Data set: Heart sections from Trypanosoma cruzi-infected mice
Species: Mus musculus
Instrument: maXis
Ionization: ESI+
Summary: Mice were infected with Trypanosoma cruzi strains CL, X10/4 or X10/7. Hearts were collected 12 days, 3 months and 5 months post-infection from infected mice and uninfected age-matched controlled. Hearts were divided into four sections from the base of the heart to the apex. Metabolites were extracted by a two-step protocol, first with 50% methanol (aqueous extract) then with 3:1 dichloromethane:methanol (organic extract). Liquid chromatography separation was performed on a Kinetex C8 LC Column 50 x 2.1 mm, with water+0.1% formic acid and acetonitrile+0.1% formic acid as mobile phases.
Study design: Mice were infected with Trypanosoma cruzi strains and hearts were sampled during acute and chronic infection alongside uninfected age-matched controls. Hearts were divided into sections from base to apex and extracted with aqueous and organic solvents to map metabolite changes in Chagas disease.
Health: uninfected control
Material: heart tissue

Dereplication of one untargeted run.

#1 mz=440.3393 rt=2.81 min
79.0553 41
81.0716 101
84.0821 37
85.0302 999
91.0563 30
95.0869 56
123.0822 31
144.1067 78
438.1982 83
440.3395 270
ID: The ion is C25H46NO5+.
Peaks:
m/z 440.3395 C25H46NO5+ (precursor)
m/z 95.0869 C7H11+
m/z 85.0302 C4H5O2+
m/z 81.0716 C6H9+
m/z 79.0553 C6H7+

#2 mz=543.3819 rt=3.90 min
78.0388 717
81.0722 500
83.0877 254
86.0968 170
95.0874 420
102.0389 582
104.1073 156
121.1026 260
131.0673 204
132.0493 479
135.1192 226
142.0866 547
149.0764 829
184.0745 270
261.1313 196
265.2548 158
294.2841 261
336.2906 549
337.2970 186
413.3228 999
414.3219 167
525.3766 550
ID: Ion C29H55N2O5S+, likely [M+H]+ of C29H54N2O5S; structure open.
Peaks:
m/z 525.3766 C29H53N2O4S+ (H2O lost)
m/z 336.2906 C21H38NO2+
m/z 265.2548 C18H33O+
m/z 261.1313 C16H21OS+
m/z 184.0745 C12H10NO+
m/z 142.0866 C7H12NO2+
m/z 132.0493 C5H10NOS+
m/z 121.1026 C9H13+
m/z 104.1073 C5H14NO+
m/z 102.0389 C4H8NS+
m/z 95.0874 C7H11+
m/z 86.0968 C5H12N+
m/z 78.0388 C2H8NS+
Structure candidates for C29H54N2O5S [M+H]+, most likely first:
CCCCCCCCC=CCCCCCCCC(=O)SCCNC(=O)CCNC(=O)C(O)C(C)(C)CO (in silico): 6%
CCCCCCCCC=CCCCCCCCC(=O)NCCSC(=O)CCNC(=O)C(O)C(C)(C)CO: 4%
none of these: 90%

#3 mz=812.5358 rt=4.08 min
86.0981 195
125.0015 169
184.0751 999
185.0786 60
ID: The ion is C44H79NO10P+. Likely class: Glycerophospholipids.
Peaks:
m/z 86.0981 C5H12N+

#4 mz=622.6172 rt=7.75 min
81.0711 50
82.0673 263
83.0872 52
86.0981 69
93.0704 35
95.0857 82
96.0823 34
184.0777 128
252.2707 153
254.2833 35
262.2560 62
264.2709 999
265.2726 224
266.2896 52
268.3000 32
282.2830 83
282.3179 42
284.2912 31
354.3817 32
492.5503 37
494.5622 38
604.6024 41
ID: Ion C40H80NO3+, likely [M+H]+ of C40H79NO3; structure open. Likely class: Sphingolipids.
Peaks:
m/z 604.6024 C40H78NO2+ (H2O lost)
m/z 282.3179 C19H40N+
m/z 264.2709 C18H34N+
m/z 262.2560 C18H32N+
m/z 252.2707 C17H34N+
m/z 95.0857 C7H11+
m/z 86.0981 C5H12N+
m/z 83.0872 C6H11+
m/z 81.0711 C6H9+
